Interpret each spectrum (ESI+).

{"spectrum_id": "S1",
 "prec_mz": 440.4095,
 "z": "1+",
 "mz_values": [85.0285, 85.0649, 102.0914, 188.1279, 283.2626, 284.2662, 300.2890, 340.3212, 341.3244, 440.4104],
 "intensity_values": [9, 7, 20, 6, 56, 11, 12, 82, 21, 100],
 "assignment": ["C4H5O2+", "C5H9O+", "C5H12NO+", "C9H18NO3+", "C18H35O2+", "", "C18H38NO2+", "C21H42NO2+", "", "precursor"]}
Result: C27H54NO3+; most likely C27H53NO3 as [M+H]+. No structure assigned. Eluted at 436 s.
Chance of each structure for C27H53NO3 [M+H]+: CCCCCCCCCCCCCCCC(=O)OCCN1C(C)(C)CC(O)CC1(C)C (in silico) 0.20; none of these 0.80

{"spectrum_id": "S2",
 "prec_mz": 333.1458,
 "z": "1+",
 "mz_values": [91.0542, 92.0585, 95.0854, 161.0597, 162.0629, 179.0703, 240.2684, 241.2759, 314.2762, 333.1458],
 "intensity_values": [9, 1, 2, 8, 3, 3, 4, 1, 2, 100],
 "assignment": ["C7H7+", "", "C7H11+", "C10H9O2+", "", "C10H11O3+ (piece *C(=O)CC(=O)c1ccc(OC)cc1)", "", "", "", "precursor"]}
Result: Best structure, with high confidence: Avobenzone, COc1ccc(C(=O)CC(=O)c2ccc(C(C)(C)C)cc2)cc1 (C20H22O3, [M+Na]+). Class: Linear 1,3-diarylpropanoids. Another ion of the same compound would help confirm this. Eluted at 433 s.

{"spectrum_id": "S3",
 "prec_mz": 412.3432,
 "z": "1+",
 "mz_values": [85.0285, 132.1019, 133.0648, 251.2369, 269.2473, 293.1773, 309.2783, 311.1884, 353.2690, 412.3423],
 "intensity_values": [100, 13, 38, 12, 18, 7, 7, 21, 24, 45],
 "assignment": ["C4H5O2+", "C6H14NO2+", "C9H9O+", "C17H31O+", "C17H33O2+", "", "C20H37O2+", "", "C21H37O4+ loss of C3H9N", "precursor"]}
Result: Lipid: CAR 17:1 (C24H45NO4, [M+H]+). Double-bond position and branching are not determined. Eluted at 407 s.

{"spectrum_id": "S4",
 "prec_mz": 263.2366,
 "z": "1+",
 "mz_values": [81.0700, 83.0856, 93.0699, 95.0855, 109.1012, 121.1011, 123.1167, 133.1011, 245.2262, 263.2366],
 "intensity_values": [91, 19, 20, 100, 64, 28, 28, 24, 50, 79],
 "assignment": ["C6H9+", "C6H11+", "C7H9+", "C7H11+", "C8H13+", "", "", "C10H13+", "C18H29+ loss of H2O", "precursor"]}
Result: Composition C18H31O+; not identified further. Class: Fatty Acyls. Eluted at 410 s.

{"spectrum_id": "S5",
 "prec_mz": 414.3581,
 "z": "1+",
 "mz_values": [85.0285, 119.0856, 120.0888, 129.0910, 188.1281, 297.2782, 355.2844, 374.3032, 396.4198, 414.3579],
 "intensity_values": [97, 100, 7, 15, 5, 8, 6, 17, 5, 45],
 "assignment": ["C4H5O2+", "C9H11+", "", "C7H13O2+", "C9H18NO3+", "C19H37O2+", "C21H39O4+ loss of C3H9N", "", "", "precursor"]}
Result: acylcarnitine; CAR 17:0; C24H47NO4; [M+H]+. Eluted at 421 s.

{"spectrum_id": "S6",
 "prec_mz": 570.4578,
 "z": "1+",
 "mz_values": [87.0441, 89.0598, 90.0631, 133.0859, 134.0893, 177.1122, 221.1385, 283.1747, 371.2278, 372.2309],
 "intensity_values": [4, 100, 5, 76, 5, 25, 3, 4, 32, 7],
 "assignment": ["C4H7O2+", "C4H9O2+", "", "C6H13O3+", "", "C8H17O4+", "", "C12H27O7+", "C16H35O9+", ""]}
Result: C29H64NO9+; most likely C29H60O9 as [M+NH4]+. No structure assigned. Class: Organooxygen compounds. Eluted at 408 s.
Chance of each structure for C29H60O9 [M+NH4]+: CCCCCCCCCCCC(C)OCCOCCOCCOCCOCCOCCOCCOCCO 0.26; CCCCCCCCCCCCCOCCOCCOCCOCCOCCOCCOCCOCCO 0.14; CCCCCCCCCCC(CC)OCCOCCOCCOCCOCCOCCOCCOCCO (in silico) 0.04; CCCCCCC(CCCCCC)OCCOCCOCCOCCOCCOCCOCCOCCO (in silico) 0.03; none of these 0.53

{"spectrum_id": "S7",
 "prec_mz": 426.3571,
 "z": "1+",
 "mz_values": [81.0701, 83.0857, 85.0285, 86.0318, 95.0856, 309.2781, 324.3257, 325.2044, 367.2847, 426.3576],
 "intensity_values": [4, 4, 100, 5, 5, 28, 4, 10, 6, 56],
 "assignment": ["C6H9+", "C6H11+", "C4H5O2+", "", "C7H11+", "C20H37O2+", "", "", "C22H39O4+ loss of C3H9N", "precursor"]}
Result: [M+H]+ of CAR 18:1, C25H47NO4 (rule-based lipid annotation). Double-bond position and branching are not determined. Eluted at 424 s.

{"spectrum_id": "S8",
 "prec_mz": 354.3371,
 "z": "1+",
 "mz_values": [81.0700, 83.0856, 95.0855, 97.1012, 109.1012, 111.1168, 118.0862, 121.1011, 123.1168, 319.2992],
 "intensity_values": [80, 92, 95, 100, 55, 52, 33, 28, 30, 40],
 "assignment": ["C6H9+", "C6H11+", "C7H11+", "C7H13+", "C8H13+", "C8H15+", "C5H12NO2+", "", "", "C22H39O+ loss of H2O + NH3"]}
Result: Composition C22H44NO2+; not identified further. Eluted at 444 s.

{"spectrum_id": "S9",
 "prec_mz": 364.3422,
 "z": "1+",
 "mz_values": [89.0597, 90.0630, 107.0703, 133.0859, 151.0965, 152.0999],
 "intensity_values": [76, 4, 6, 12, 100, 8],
 "assignment": ["", "", "C4H11O3+", "", "C6H15O4+", ""]}
Result: C20H46NO4+; most likely C20H42O4 as [M+NH4]+. No structure assigned. Class: Organooxygen compounds. Eluted at 440 s.
Chance of each structure for C20H42O4 [M+NH4]+: 2-[2-(2-tetradecoxyethoxy)ethoxy]ethanol, CCCCCCCCCCCCCCOCCOCCOCCO 0.59; none of these 0.41

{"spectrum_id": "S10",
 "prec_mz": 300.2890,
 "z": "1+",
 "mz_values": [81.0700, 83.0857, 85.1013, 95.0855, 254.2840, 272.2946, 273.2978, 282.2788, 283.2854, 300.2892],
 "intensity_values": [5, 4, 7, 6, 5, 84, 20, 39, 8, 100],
 "assignment": ["C6H9+", "C6H11+", "C6H13+", "C7H11+", "C17H36N+ loss of CH2O2", "C17H38NO+ loss of CO", "", "C18H36NO+ loss of H2O", "", "precursor"]}
Result: C18H38NO2+; most likely C18H37NO2 as [M+H]+. No structure assigned. Eluted at 423 s.

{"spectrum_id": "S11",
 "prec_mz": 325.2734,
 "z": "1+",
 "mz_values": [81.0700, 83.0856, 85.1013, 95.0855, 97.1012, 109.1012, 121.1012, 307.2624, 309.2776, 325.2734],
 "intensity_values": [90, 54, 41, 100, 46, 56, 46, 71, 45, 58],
 "assignment": ["C6H9+", "C6H11+", "C6H13+", "C7H11+", "C7H13+", "C8H13+", "", "C20H35O2+ loss of H2O", "", "precursor"]}
Result: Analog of FA 20:2; mass difference +15.9949, +O. (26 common, 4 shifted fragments) Ion C20H37O3+, neutral C20H36O3. The scaffold is a hypothesis. Eluted at 416 s.

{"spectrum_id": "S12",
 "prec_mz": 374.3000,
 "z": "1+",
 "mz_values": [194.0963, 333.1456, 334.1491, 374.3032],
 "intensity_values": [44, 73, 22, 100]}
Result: Not annotated. Eluted at 434 s.

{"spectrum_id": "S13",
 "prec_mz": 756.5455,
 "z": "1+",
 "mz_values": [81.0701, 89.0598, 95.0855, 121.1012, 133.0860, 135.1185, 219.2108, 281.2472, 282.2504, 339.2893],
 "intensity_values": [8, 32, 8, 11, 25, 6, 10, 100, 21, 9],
 "assignment": ["C6H9+", "C4H9O2+", "C7H11+", "", "C6H13O3+", "", "C16H27+", "C18H33O2+", "", "C21H39O3+"]}
Result: C38H78NO13+; most likely C38H74O13 as [M+NH4]+. No structure assigned. Eluted at 426 s.
Chance of each structure for C38H74O13 [M+NH4]+: CCCCCCC=CCCCCCCCC(=O)OCCOCCOCCOCCOCCOCCOCCOCCOCCOCCOCCO (in silico) 0.10; CCCCCCC(O)CC=CCCCCCCCC(=O)OCCOCCOCCOCCOCCOCCOCCOCCOCCOCCO (in silico) 0.03; none of these 0.87

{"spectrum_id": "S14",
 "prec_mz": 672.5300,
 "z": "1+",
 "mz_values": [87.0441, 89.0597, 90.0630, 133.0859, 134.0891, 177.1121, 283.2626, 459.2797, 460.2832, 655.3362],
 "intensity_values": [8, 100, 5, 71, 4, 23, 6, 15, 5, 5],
 "assignment": ["C4H7O2+", "C4H9O2+", "", "C6H13O3+", "", "C8H17O4+", "C18H35O2+", "C20H43O11+", "", ""]}
Result: C34H74NO11+; most likely C34H70O11 as [M+NH4]+. No structure assigned. Class: Organooxygen compounds. Eluted at 427 s.
Chance of each structure for C34H70O11 [M+NH4]+: CCCCCCCCCCCCCCOCCOCCOCCOCCOCCOCCOCCOCCOCCOCCO 0.28; CCCCCCCCCCCCC(C)OCCOCCOCCOCCOCCOCCOCCOCCOCCOCCO (in silico) 0.05; none of these 0.67

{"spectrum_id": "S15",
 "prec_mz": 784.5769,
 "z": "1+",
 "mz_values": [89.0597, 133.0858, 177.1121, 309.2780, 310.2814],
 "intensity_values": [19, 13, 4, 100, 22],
 "assignment": ["C4H9O2+", "C6H13O3+", "", "C20H37O2+", ""]}
Result: C40H82NO13+; most likely C40H78O13 as [M+NH4]+. No structure assigned. Eluted at 458 s.
Chance of each structure for C40H78O13 [M+NH4]+: CCCCCCCCC=CCCCCCCCC(=O)OCCOCCOCCOCCOCCOCCOCCOCCOCCOCCOCCO (in silico) 0.20; none of these 0.80

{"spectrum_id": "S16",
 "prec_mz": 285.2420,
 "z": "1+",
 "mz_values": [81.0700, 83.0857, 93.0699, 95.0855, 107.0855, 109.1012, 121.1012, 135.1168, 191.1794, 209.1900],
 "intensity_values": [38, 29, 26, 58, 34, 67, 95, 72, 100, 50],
 "assignment": ["C6H9+", "C6H11+", "C7H9+", "C7H11+", "C8H11+", "C8H13+", "", "", "C14H23+ loss of C3H10O3", "C14H25O+ loss of C3H8O2"]}
Result: Composition C17H33O3+; not identified further. Eluted at 411 s.

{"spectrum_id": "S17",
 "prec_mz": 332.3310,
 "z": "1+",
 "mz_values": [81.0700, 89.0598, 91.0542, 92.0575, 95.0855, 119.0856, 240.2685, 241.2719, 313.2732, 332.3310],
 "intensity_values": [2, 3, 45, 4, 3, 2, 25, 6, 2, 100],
 "assignment": ["C6H9+", "", "C7H7+", "", "C7H11+", "C9H11+", "C16H34N+ loss of C7H8", "", "", "precursor"]}
Result: Benzyl-dimethyl-tetradecylammonium, CCCCCCCCCCCCCC[N+](C)(C)Cc1ccccc1 or a close isomer (C23H42N, [M]+). Class: Benzene and substituted derivatives. Eluted at 425 s.
Chance of each structure for C23H42N [M]+: Benzyl-dimethyl-tetradecylammonium, CCCCCCCCCCCCCC[N+](C)(C)Cc1ccccc1 0.93; none of these 0.07

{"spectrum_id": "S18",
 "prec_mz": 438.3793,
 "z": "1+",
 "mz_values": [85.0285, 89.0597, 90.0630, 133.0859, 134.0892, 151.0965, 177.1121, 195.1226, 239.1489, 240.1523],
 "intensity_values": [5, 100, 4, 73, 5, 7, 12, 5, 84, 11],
 "assignment": ["C4H5O2+", "", "", "", "", "C6H15O4+", "", "C8H19O5+", "C10H23O6+", ""]}
Result: C23H52NO6+; most likely C23H48O6 as [M+NH4]+. No structure assigned. Class: Organooxygen compounds. Eluted at 413 s.
Chance of each structure for C23H48O6 [M+NH4]+: 2-[2-[2-[2-(2-tridecoxyethoxy)ethoxy]ethoxy]ethoxy]ethanol, CCCCCCCCCCCCCOCCOCCOCCOCCOCCO 0.13; CCCCCCCCCCCC(C)OCCOCCOCCOCCOCCO (in silico) 0.08; CCCCCCCC(CCCCC)OCCOCCOCCOCCOCCO 0.03; none of these 0.76

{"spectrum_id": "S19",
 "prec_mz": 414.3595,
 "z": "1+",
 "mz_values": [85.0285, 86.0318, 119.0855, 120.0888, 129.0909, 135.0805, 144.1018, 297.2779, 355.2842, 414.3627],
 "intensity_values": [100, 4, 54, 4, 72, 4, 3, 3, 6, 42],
 "assignment": ["C4H5O2+", "", "C9H11+", "", "C7H13O2+", "", "", "", "C21H39O4+ loss of C3H9N", "precursor"]}
Result: [M+H]+ of CAR 17:0, C24H47NO4 (rule-based lipid annotation). Eluted at 442 s.

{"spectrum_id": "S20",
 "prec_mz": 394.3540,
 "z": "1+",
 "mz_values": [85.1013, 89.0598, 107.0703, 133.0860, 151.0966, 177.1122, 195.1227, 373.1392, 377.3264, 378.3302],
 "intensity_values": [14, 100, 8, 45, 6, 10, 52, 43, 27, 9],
 "assignment": ["C6H13+", "", "C4H11O3+", "", "C6H15O4+", "", "C8H19O5+", "", "C21H45O5+ loss of NH3", ""]}
Result: C21H48NO5+; most likely C21H44O5 as [M+NH4]+. No structure assigned. Class: Organooxygen compounds. Eluted at 423 s.
Chance of each structure for C21H44O5 [M+NH4]+: 2-[2-[2-(2-tridecoxyethoxy)ethoxy]ethoxy]ethanol, CCCCCCCCCCCCCOCCOCCOCCOCCO 0.13; 2-[2-[2-(2-tridecan-7-yloxyethoxy)ethoxy]ethoxy]ethanol, CCCCCCC(CCCCCC)OCCOCCOCCOCCO 0.06; CCCCCCCCCCCC(C)OCCOCCOCCOCCO (in silico) 0.04; none of these 0.77

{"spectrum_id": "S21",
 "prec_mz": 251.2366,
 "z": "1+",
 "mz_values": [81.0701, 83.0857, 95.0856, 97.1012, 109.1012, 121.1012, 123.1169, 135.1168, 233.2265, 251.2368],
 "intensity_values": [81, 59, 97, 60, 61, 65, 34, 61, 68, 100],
 "assignment": ["C6H9+", "C6H11+", "C7H11+", "C7H13+", "C8H13+", "", "", "", "C17H29+ loss of H2O", "precursor"]}
Result: Composition C17H31O+; not identified further. Eluted at 455 s.

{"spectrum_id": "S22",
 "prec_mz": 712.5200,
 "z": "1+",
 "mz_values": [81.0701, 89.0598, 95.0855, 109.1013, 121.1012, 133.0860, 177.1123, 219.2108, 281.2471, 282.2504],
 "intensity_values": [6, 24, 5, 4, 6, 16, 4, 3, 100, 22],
 "assignment": ["C6H9+", "C4H9O2+", "C7H11+", "", "", "C6H13O3+", "C8H17O4+", "", "C18H33O2+", ""]}
Result: C36H74NO12+; most likely C36H70O12 as [M+NH4]+. No structure assigned. Class: Fatty Acyls. Eluted at 421 s.
Chance of each structure for C36H70O12 [M+NH4]+: CCCCCCC(O)CC=CCCCCCCCC(=O)OCCOCCOCCOCCOCCOCCOCCOCCOCCO (in silico) 0.07; CCCCCCC=CCCCCCCCC(=O)OCCOCCOCCOCCOCCOCCOCCOCCOCCOCCO (in silico) 0.03; none of these 0.90

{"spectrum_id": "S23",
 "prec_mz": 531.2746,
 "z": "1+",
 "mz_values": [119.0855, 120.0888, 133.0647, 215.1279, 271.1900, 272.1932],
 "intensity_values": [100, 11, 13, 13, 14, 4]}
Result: No annotation. Eluted at 457 s.

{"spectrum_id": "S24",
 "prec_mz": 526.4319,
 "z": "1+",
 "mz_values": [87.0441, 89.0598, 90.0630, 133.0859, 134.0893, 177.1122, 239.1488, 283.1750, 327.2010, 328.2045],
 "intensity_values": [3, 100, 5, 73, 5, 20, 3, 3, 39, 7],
 "assignment": ["", "", "", "", "", "", "", "", "C14H31O8+", ""]}
Result: C27H60NO8+; most likely C27H56O8 as [M+NH4]+. No structure assigned. Class: Organooxygen compounds. Eluted at 409 s.
Chance of each structure for C27H56O8 [M+NH4]+: CCCCCCCCCCCCCOCCOCCOCCOCCOCCOCCOCCO 0.19; CCCCCCCCCCCC(C)OCCOCCOCCOCCOCCOCCOCCO (in silico) 0.10; none of these 0.71

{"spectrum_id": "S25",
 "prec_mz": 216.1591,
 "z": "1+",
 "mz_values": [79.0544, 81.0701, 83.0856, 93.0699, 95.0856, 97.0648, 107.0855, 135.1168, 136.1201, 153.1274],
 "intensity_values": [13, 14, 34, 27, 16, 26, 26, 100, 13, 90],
 "assignment": ["C6H7+", "C6H9+", "C6H11+", "C7H9+", "C7H11+", "C6H9O+", "C8H11+", "", "", "C10H17O+ loss of CH5NO2"]}
Result: C11H22NO3+; most likely C11H18O3 as [M+NH4]+. No structure assigned. Eluted at 435 s.

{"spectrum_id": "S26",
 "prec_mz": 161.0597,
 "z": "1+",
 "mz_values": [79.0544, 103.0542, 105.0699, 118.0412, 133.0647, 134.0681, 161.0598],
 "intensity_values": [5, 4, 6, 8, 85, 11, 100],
 "assignment": ["C6H7+ loss of C4H2O2", "C8H7+ loss of C2H2O2", "C8H9+ loss of C2O2", "", "C9H9O+ loss of CO", "", "precursor"]}
Result: Composition C10H9O2+; not identified further. May be an in-source fragment. Eluted at 445 s.

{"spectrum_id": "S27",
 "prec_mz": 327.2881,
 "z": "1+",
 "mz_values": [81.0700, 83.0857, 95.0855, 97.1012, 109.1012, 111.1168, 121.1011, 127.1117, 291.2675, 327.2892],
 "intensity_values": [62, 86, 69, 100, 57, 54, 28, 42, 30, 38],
 "assignment": ["C6H9+", "C6H11+", "C7H11+", "C7H13+", "C8H13+", "C8H15+", "", "C8H15O+", "C20H35O+ loss of 2 H2O", "precursor"]}
Result: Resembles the [M+H]+ spectrum of Lactobacillic acid (CCCCCCC1CC1CCCCCCCCCC(=O)O, m/z 297.2788); the precursor differs by +CH2O. (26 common, 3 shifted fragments) Formula C20H38O3, [M+H]+. The formula is firmer than the structure. Eluted at 434 s.

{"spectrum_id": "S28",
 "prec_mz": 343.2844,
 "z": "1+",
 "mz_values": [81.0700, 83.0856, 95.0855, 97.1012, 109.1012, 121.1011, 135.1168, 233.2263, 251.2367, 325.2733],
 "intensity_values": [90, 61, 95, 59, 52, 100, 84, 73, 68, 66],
 "assignment": ["C6H9+", "C6H11+", "C7H11+", "C7H13+", "C8H13+", "", "", "C17H29+", "C17H31O+ loss of C3H8O3", "C20H37O3+ loss of H2O"]}
Result: [M+H]+ of MG 17:1, C20H38O4. Eluted at 418 s.

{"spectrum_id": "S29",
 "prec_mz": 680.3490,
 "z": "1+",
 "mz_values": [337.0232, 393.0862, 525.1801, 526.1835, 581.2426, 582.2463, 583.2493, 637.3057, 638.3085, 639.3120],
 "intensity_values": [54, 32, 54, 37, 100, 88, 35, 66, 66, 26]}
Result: Not annotated. Eluted at 452 s.

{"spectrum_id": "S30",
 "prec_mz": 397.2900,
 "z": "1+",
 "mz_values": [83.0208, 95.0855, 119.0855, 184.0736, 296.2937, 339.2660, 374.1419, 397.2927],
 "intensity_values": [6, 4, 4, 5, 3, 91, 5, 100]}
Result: No confident match or formula. Eluted at 409 s.

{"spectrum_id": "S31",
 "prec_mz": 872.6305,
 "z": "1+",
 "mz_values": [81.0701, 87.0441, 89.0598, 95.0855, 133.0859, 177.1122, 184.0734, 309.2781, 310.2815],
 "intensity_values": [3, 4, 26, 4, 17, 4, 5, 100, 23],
 "assignment": ["", "", "C4H9O2+", "", "C6H13O3+", "C8H17O4+", "", "C20H37O2+", ""]}
Result: C44H90NO15+; most likely C44H86O15 as [M+NH4]+. No structure assigned. Eluted at 453 s.
Chance of each structure for C44H86O15 [M+NH4]+: CCCCCCCCC=CCCCCCCCC(=O)OCCOCCOCCOCCOCCOCCOCCOCCOCCOCCOCCOCCOCCO (in silico) 0.20; none of these 0.80

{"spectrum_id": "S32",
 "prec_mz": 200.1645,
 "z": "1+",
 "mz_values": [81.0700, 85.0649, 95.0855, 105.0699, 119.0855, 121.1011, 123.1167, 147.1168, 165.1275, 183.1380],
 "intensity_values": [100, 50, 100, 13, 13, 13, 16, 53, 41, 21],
 "assignment": ["C6H9+", "C5H9O+", "C7H11+", "C8H9+ loss of C3H13NO2", "C9H11+ loss of C2H11NO2", "", "", "C11H15+ loss of 2 H2O + NH3", "C11H17O+ loss of H2O + NH3", "C11H19O2+ loss of NH3"]}
Result: Composition C11H22NO2+; not identified further. Eluted at 433 s.

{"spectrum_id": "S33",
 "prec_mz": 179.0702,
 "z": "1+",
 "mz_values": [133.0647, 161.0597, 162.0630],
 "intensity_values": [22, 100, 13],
 "assignment": ["C9H9O+ loss of CH2O2", "C10H9O2+ loss of H2O", ""]}
Result: Composition C10H11O3+; not identified further. Class: Cinnamic acids and derivatives. May be an in-source fragment. Eluted at 446 s.

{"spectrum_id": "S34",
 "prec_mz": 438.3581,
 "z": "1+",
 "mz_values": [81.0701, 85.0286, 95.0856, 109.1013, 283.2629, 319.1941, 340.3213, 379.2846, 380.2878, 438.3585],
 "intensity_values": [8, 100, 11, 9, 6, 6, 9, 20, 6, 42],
 "assignment": ["C6H9+", "C4H5O2+", "C7H11+", "C8H13+", "C18H35O2+", "", "C21H42NO2+ loss of C5H6O2", "C23H39O4+ loss of C3H9N", "", "precursor"]}
Result: [M+H]+ of CAR 19:2, C26H47NO4 (rule-based lipid annotation). The chain is known only by its carbons and double bonds. Eluted at 426 s.

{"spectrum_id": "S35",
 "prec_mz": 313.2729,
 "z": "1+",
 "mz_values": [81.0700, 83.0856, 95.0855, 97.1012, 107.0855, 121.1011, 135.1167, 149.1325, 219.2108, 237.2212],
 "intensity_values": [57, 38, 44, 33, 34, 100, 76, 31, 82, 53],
 "assignment": ["C6H9+", "C6H11+", "C7H11+", "C7H13+", "C8H11+", "", "", "C11H17+", "C16H27+ loss of C3H10O3", "C16H29O+ loss of C3H8O2"]}
Result: Composition C19H37O3+; not identified further. Eluted at 451 s.

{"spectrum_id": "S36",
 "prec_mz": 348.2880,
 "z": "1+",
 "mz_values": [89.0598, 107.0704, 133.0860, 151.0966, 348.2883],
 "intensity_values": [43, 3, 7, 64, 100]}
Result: Composition C20H39NNaO2+; not identified further. Another ion of the same compound would help confirm this. Eluted at 420 s.

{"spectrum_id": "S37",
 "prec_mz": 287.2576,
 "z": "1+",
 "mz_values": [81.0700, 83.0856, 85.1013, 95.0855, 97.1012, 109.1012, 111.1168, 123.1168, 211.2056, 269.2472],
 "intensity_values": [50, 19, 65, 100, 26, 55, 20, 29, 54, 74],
 "assignment": ["C6H9+", "C6H11+", "C6H13+", "C7H11+", "C7H13+", "C8H13+", "C8H15+", "", "", "C17H33O2+ loss of H2O"]}
Result: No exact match. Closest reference: MG 15:0 ([M+H]+ 317.2686), shifted by -30.0106 (-CH2O). (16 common, 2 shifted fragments) So [M+H]+ of C17H34O3. Treat the relationship as a lead only. Eluted at 440 s.

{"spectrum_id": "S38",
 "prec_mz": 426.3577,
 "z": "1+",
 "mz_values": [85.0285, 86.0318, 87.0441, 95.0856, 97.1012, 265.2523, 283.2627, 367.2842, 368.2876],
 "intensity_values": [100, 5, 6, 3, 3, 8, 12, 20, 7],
 "assignment": ["C4H5O2+", "", "C4H7O2+", "", "", "C18H33O+", "C18H35O2+", "C22H39O4+ loss of C3H9N", ""]}
Result: Lipid: CAR 18:1 (C25H47NO4, [M+H]+). The chain is known only by its carbons and double bonds. Eluted at 444 s.

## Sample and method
Organisms in the study include: Homo sapiens, Propionibacterium acnes
Mass spectrometer: Q Exactive
Preparation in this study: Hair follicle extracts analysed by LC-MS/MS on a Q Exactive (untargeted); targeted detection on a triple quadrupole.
Study: hair follicles propimycin detection
Tags: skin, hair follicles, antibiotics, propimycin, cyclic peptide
